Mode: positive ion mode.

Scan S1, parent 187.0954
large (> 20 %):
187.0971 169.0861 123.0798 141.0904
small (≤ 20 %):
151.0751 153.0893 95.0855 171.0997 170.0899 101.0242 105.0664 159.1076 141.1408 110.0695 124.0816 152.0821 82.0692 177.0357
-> Composition C9H15O4+; not identified further. Estimated probability 1.00. Retention 2.4 min.
Peak formulas, by exact mass: m/z 95.0855 C7H11+ loss of C2H4O4; m/z 101.0242 C4H5O3+ loss of C5H10O; m/z 123.0798 C8H11O+ loss of CH2O2 + H2O; m/z 141.0904 C8H13O2+ loss of CH2O2; m/z 151.0751 C9H11O2+ loss of 2 H2O; m/z 169.0861 C9H13O3+ loss of H2O; m/z 187.0971 C9H15O4+ precursor

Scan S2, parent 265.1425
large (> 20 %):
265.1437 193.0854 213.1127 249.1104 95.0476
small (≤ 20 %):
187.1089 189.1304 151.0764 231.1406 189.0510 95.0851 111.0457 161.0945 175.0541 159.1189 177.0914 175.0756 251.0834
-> Composition C15H21O4+; not identified further. Estimated probability 0.97. Retention 2.5 min.
Peak formulas, by exact mass: m/z 95.0476 C6H7O+; m/z 95.0851 C7H11+; m/z 111.0457 C6H7O2+; m/z 151.0764 C9H11O2+; m/z 161.0945 C11H13O+; m/z 175.0756 C11H11O2+ loss of C4H10O2; m/z 177.0914 C11H13O2+ loss of C4H8O2; m/z 193.0854 C11H13O3+ loss of C4H8O; m/z 213.1127 C11H17O4+ loss of C4H4; m/z 249.1104 C14H17O4+ loss of CH4; m/z 265.1437 C15H21O4+ precursor

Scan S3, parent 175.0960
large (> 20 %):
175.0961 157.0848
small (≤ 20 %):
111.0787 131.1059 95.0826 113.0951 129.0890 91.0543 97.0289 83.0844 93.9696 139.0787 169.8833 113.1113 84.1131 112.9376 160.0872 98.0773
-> C8H15O4+; most likely C8H14O4 as [M+H]+. No structure assigned. Estimated probability 0.93. Retention 2.7 min.
Peak formulas, by exact mass: m/z 83.0844 C6H11+ loss of C2H4O4; m/z 91.0543 C7H7+ loss of CH8O4; m/z 97.0289 C5H5O2+ loss of C3H10O2; m/z 111.0787 C7H11O+ loss of CH2O2 + H2O; m/z 113.0951 C7H13O+ loss of CH2O3; m/z 131.1059 C7H15O2+ loss of CO2; m/z 157.0848 C8H13O3+ loss of H2O; m/z 175.0961 C8H15O4+ precursor

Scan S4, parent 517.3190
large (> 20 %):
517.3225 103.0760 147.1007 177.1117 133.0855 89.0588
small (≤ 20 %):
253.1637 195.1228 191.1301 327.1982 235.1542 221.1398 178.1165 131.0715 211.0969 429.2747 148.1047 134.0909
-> C23H49O12+; most likely C23H48O12 as [M+H]+. No structure assigned. Likely class: Organooxygen compounds. Estimated probability 0.93. Retention 3.1 min.
Chance of each structure for C23H48O12 [M+H]+: COCCOCCOCCOCCOCCOCCOCCOCCOCCOCCOCCO 0.52; CC(O)COCCOCCOCCOCCOCCOCCOCCOCCOCCOCCO 0.04; none of these 0.44
Peak formulas, by exact mass: m/z 89.0588 C4H9O2+; m/z 103.0760 C5H11O2+; m/z 131.0715 C6H11O3+; m/z 133.0855 C6H13O3+; m/z 147.1007 C7H15O3+; m/z 177.1117 C8H17O4+; m/z 191.1301 C9H19O4+; m/z 195.1228 C8H19O5+; m/z 211.0969 C11H15O4+; m/z 221.1398 C10H21O5+; m/z 235.1542 C11H23O5+; m/z 253.1637 C11H25O6+; m/z 327.1982 C14H31O8+; m/z 429.2747 C19H41O10+ loss of C4H8O2; m/z 517.3225 C23H49O12+ precursor

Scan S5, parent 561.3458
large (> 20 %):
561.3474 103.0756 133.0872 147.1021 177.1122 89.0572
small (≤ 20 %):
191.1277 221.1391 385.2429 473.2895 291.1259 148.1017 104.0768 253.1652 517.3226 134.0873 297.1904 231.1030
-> C25H53O13+; most likely C25H52O13 as [M+H]+. No structure assigned. Likely class: Organooxygen compounds. Estimated probability 0.92. Retention 3.1 min.
Chance of each structure for C25H52O13 [M+H]+: COCCOCCOCCOCCOCCOCCOCCOCCOCCOCCOCCOCCO 0.30; none of these 0.70
Peak formulas, by exact mass: m/z 103.0756 C5H11O2+; m/z 133.0872 C6H13O3+; m/z 147.1021 C7H15O3+; m/z 177.1122 C8H17O4+; m/z 191.1277 C9H19O4+; m/z 221.1391 C10H21O5+; m/z 231.1030 C14H15O3+; m/z 253.1652 C11H25O6+; m/z 291.1259 C16H19O5+; m/z 297.1904 C13H29O7+; m/z 385.2429 C17H37O9+; m/z 517.3226 C23H49O12+ loss of C2H4O; m/z 561.3474 C25H53O13+ precursor

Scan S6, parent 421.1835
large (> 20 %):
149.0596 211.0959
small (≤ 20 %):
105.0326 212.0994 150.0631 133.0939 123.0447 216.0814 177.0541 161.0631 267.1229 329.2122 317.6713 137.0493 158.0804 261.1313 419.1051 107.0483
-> Composition C22H29O8+; not identified further. Estimated probability 1.00. Retention 3.3 min.
Peak formulas, by exact mass: m/z 105.0326 C7H5O+; m/z 149.0596 C9H9O2+; m/z 211.0959 C11H15O4+

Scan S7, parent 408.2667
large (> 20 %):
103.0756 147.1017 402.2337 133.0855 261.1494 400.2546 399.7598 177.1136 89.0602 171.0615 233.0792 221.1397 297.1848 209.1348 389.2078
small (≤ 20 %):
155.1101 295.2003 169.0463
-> Unassigned. Retention 3.4 min.

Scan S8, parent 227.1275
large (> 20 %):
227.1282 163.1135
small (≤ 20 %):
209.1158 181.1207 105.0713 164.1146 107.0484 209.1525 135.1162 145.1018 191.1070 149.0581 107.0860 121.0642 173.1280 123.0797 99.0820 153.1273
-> C12H19O4+; most likely C12H18O4 as [M+H]+. No structure assigned. Estimated probability 0.84. Retention 3.7 min.
Chance of each structure for C12H18O4 [M+H]+: Senkyunolide N, CCCCC1OC(=O)C2=C1CCC(O)C2O 0.15; Cladospolide D, CC1CCCCCC(O)C(=O)C=CC(=O)O1 0.04; none of these 0.81
Peak formulas, by exact mass: m/z 99.0820 C6H11O+; m/z 105.0713 C8H9+; m/z 107.0484 C7H7O+; m/z 107.0860 C8H11+; m/z 121.0642 C8H9O+; m/z 123.0797 C8H11O+; m/z 135.1162 C10H15+ loss of C2H4O4; m/z 145.1018 C11H13+ loss of CH6O4; m/z 149.0581 C9H9O2+ loss of C3H10O2; m/z 153.1273 C10H17O+ loss of C2H2O3; m/z 163.1135 C11H15O+ loss of CH2O2 + H2O; m/z 181.1207 C11H17O2+ loss of CH2O2; m/z 191.1070 C12H15O2+ loss of 2 H2O; m/z 209.1158 C12H17O3+ loss of H2O; m/z 227.1282 C12H19O4+ precursor

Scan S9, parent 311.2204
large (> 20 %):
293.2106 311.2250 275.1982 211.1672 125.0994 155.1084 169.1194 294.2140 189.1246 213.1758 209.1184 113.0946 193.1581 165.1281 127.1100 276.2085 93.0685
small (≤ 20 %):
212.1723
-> Tentative composition C18H31O4+. Estimated probability 0.83. Retention 3.8 min.
Peak formulas, by exact mass: m/z 93.0685 C7H9+; m/z 113.0946 C7H13O+; m/z 127.1100 C8H15O+; m/z 155.1084 C9H15O2+; m/z 165.1281 C11H17O+; m/z 193.1581 C13H21O+; m/z 209.1184 C12H17O3+; m/z 211.1672 C13H23O2+; m/z 275.1982 C18H27O2+ loss of 2 H2O; m/z 293.2106 C18H29O3+ loss of H2O; m/z 311.2250 C18H31O4+ precursor

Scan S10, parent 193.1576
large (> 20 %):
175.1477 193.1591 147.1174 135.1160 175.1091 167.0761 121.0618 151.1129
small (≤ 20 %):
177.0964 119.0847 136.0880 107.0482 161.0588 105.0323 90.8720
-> Tentative composition C13H21O+. Estimated probability 0.89. Retention 3.9 min.
Peak formulas, by exact mass: m/z 107.0482 C7H7O+ loss of C6H14; m/z 119.0847 C9H11+ loss of C4H10O; m/z 135.1160 C10H15+ loss of C3H6O; m/z 147.1174 C11H15+ loss of C2H6O; m/z 151.1129 C10H15O+ loss of C3H6; m/z 175.1477 C13H19+ loss of H2O; m/z 193.1591 C13H21O+ precursor

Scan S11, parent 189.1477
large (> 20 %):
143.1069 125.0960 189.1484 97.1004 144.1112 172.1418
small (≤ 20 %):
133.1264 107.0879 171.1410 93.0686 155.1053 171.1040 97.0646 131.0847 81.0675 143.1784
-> C10H21O3+; most likely C10H20O3 as [M+H]+. No structure assigned. Likely class: Fatty Acyls. Estimated probability 0.95. Retention 4.0 min.
Chance of each structure for C10H20O3 [M+H]+: ethyl 8-hydroxyoctanoate, CCOC(=O)CCCCCCCO 0.44; r-ethyl-3-hydroxyoctanoate, CCCCCC(O)CC(=O)OCC 0.03; none of these 0.53
Peak formulas, by exact mass: m/z 93.0686 C7H9+ loss of C3H12O3; m/z 97.0646 C6H9O+ loss of C4H12O2; m/z 97.1004 C7H13+ loss of C3H8O3; m/z 125.0960 C8H13O+ loss of C2H8O2; m/z 143.1069 C8H15O2+ loss of C2H6O; m/z 155.1053 C9H15O2+ loss of CH6O; m/z 189.1484 C10H21O3+ precursor

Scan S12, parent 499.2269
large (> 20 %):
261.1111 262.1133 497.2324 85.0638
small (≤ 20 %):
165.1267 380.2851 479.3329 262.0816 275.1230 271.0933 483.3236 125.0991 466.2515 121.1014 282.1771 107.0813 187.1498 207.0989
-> C26H36NaO8+; most likely C13H18O4 as [2M+Na]+. No structure assigned. Likely class: Benzene and substituted derivatives. This ion alone may not settle the call. Estimated probability 0.93. Retention 4.1 min.
Peak formulas, by exact mass: m/z 85.0638 C5H9O+; m/z 121.1014 C9H13+; m/z 187.1498 C14H19+; m/z 207.0989 C10H16NaO3+; m/z 271.0933 C14H16NaO4+; m/z 275.1230 C14H20NaO4+

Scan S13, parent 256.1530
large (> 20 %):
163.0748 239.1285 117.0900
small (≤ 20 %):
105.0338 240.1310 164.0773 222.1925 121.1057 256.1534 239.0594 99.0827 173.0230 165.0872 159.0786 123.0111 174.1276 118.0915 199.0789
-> C13H22NO4+; most likely C13H18O4 as [M+NH4]+. No structure assigned. Likely class: Benzene and substituted derivatives. Estimated probability 0.95. Retention 4.1 min.
Peak formulas, by exact mass: m/z 105.0338 C7H5O+; m/z 117.0900 C6H13O2+; m/z 163.0748 C10H11O2+ loss of C3H11NO2; m/z 239.1285 C13H19O4+ loss of NH3; m/z 256.1534 C13H22NO4+ precursor

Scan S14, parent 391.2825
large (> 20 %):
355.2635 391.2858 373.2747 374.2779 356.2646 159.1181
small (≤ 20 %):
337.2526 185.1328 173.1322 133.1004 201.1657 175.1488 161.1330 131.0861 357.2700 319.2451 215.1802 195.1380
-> Composition C24H39O4+; not identified further. Estimated probability 1.00. Retention 4.4 min.
Peak formulas, by exact mass: m/z 131.0861 C10H11+; m/z 133.1004 C10H13+; m/z 159.1181 C12H15+; m/z 161.1330 C12H17+; m/z 173.1322 C13H17+; m/z 175.1488 C13H19+; m/z 185.1328 C14H17+; m/z 195.1380 C12H19O2+; m/z 201.1657 C15H21+; m/z 215.1802 C16H23+; m/z 319.2451 C24H31+ loss of H8O4; m/z 337.2526 C24H33O+ loss of 3 H2O; m/z 355.2635 C24H35O2+ loss of 2 H2O; m/z 373.2747 C24H37O3+ loss of H2O; m/z 391.2858 C24H39O4+ precursor

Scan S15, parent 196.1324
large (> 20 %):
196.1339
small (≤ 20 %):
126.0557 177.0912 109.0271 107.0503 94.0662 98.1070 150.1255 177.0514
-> Composition C11H18NO2+; not identified further. Estimated probability 0.91. Retention 4.7 min.
Peak formulas, by exact mass: m/z 94.0662 C6H8N+; m/z 107.0503 C7H7O+ loss of C4H11NO; m/z 109.0271 C6H5O2+ loss of C5H13N; m/z 126.0557 C6H8NO2+ loss of C5H10; m/z 196.1339 C11H18NO2+ precursor

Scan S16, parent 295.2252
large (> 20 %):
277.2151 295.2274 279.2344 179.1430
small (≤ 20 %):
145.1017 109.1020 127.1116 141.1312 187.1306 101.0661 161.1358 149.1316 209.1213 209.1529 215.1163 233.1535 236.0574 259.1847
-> Composition C18H31O3+; not identified further. Estimated probability 0.96. Retention 5.3 min.
Peak formulas, by exact mass: m/z 109.1020 C8H13+; m/z 127.1116 C8H15O+; m/z 145.1017 C11H13+; m/z 149.1316 C11H17+; m/z 179.1430 C12H19O+; m/z 209.1529 C13H21O2+ loss of C5H10O; m/z 233.1535 C15H21O2+ loss of C3H10O; m/z 277.2151 C18H29O2+ loss of H2O; m/z 295.2274 C18H31O3+ precursor

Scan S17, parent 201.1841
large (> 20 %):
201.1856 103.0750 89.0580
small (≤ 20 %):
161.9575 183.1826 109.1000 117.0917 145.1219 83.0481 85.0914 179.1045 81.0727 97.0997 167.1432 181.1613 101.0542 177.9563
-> Composition C12H25O2+; not identified further. Estimated probability 0.94. Retention 6.3 min.
Chance of each structure for C12H24O2 [M+H]+: Dodecanoic acid, CCCCCCCCCCCC(=O)O 0.34; Decyl acetate, CCCCCCCCCCOC(C)=O 0.14; none of these 0.52
Peak formulas, by exact mass: m/z 83.0481 C5H7O+; m/z 97.0997 C7H13+; m/z 103.0750 C5H11O2+ loss of C7H14; m/z 109.1000 C8H13+ loss of C4H12O2; m/z 117.0917 C6H13O2+ loss of C6H12; m/z 145.1219 C8H17O2+ loss of C4H8; m/z 167.1432 C11H19O+ loss of CH6O; m/z 201.1856 C12H25O2+ precursor

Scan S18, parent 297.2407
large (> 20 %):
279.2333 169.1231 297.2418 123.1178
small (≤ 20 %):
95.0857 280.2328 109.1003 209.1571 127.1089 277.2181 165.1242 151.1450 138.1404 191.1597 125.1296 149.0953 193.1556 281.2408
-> Composition C18H33O3+; not identified further. Estimated probability 0.93. Retention 6.3 min.
Peak formulas, by exact mass: m/z 95.0857 C7H11+; m/z 109.1003 C8H13+; m/z 123.1178 C9H15+; m/z 149.0953 C10H13O+; m/z 169.1231 C10H17O2+; m/z 279.2333 C18H31O2+ loss of H2O; m/z 297.2418 C18H33O3+ precursor

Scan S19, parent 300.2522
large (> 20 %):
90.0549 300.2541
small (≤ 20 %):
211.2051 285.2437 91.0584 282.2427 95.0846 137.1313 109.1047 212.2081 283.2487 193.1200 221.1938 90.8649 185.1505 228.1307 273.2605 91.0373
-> C17H34NO3+; most likely C17H33NO3 as [M+H]+. No structure assigned. Likely class: Carboxylic acids and derivatives. Estimated probability 0.96. Retention 6.4 min.
Chance of each structure for C17H33NO3 [M+H]+: 3-(tetradecanoylamino)propanoic acid, CCCCCCCCCCCCCC(=O)NCCC(=O)O 0.37; none of these 0.63
Peak formulas, by exact mass: m/z 90.0549 C3H8NO2+; m/z 95.0846 C7H11+; m/z 211.2051 C14H27O+ loss of C3H7NO2; m/z 282.2427 C17H32NO2+ loss of H2O; m/z 300.2541 C17H34NO3+ precursor

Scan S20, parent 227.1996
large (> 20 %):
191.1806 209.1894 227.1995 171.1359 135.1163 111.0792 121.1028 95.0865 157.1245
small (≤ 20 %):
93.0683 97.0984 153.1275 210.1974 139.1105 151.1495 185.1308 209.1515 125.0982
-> Composition C14H27O2+; not identified further. Estimated probability 1.00. Retention 6.5 min.
Peak formulas, by exact mass: m/z 93.0683 C7H9+; m/z 95.0865 C7H11+; m/z 111.0792 C7H11O+; m/z 121.1028 C9H13+; m/z 139.1105 C9H15O+ loss of C5H12O; m/z 151.1495 C11H19+ loss of C3H8O2; m/z 153.1275 C10H17O+ loss of C4H10O; m/z 191.1806 C14H23+ loss of 2 H2O; m/z 209.1894 C14H25O+ loss of H2O; m/z 227.1995 C14H27O2+ precursor

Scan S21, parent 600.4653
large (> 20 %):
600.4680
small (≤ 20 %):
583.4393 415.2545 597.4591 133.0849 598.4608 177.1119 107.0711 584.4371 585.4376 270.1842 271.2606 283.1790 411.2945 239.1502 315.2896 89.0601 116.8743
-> Composition C30H66NO10+; not identified further. Estimated probability 1.00. Retention 6.6 min.
Peak formulas, by exact mass: m/z 89.0601 C4H9O2+; m/z 107.0711 C4H11O3+; m/z 133.0849 C6H13O3+; m/z 177.1119 C8H17O4+; m/z 239.1502 C10H23O6+; m/z 270.1842 C18H24NO+; m/z 271.2606 C17H35O2+; m/z 315.2896 C19H39O3+; m/z 411.2945 C20H43O8+; m/z 415.2545 C18H39O10+; m/z 583.4393 C30H63O10+ loss of NH3; m/z 584.4371 C29H62NO10+ loss of CH4

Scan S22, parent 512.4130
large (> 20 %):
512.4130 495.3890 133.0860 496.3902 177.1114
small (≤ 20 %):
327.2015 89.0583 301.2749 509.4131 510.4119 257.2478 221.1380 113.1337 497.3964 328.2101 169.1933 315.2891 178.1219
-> Composition C26H58NO8+; not identified further. Likely class: Organooxygen compounds. Estimated probability 0.99. Retention 6.6 min.
Peak formulas, by exact mass: m/z 89.0583 C4H9O2+; m/z 113.1337 C8H17+; m/z 133.0860 C6H13O3+; m/z 169.1933 C12H25+; m/z 177.1114 C8H17O4+; m/z 178.1219 C11H16NO+; m/z 221.1380 C10H21O5+; m/z 257.2478 C16H33O2+; m/z 327.2015 C14H31O8+; m/z 495.3890 C26H55O8+ loss of NH3; m/z 512.4130 C26H58NO8+ precursor

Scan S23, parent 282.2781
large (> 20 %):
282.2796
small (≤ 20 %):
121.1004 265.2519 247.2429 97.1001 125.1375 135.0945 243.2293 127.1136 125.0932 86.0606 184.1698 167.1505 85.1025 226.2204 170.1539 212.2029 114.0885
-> Composition C18H36NO+; not identified further. Estimated probability 0.97. Retention 7.2 min.
Peak formulas, by exact mass: m/z 85.1025 C6H13+; m/z 86.0606 C4H8NO+; m/z 97.1001 C7H13+; m/z 121.1004 C9H13+; m/z 127.1136 C8H15O+; m/z 170.1539 C10H20NO+; m/z 184.1698 C11H22NO+ loss of C7H14; m/z 212.2029 C13H26NO+ loss of C5H10; m/z 247.2429 C18H31+ loss of H2O + NH3; m/z 265.2519 C18H33O+ loss of NH3; m/z 282.2796 C18H36NO+ precursor

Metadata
Species: Homo sapiens
MS platform: maXis
Sample metadata: time: Week 12; method: reverse phase C18, positive ESI, Maxis Impact II; clinical group: healthy; material: skin swab, chest
Study: Lululemon clothes study
Tags: clothes, beauty
Repository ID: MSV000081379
